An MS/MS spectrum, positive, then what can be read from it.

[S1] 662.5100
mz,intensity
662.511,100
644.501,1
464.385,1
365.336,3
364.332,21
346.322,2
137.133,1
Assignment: No confident match or formula. Retention time: 5.9 min.

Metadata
Organism or sample type: Streptomyces sp.
Instrument: Q Exactive
Material: culture extract
Time: 14 days
Method: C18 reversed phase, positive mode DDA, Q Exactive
Medium: ISP-2 agar
Extract: methanol
Study: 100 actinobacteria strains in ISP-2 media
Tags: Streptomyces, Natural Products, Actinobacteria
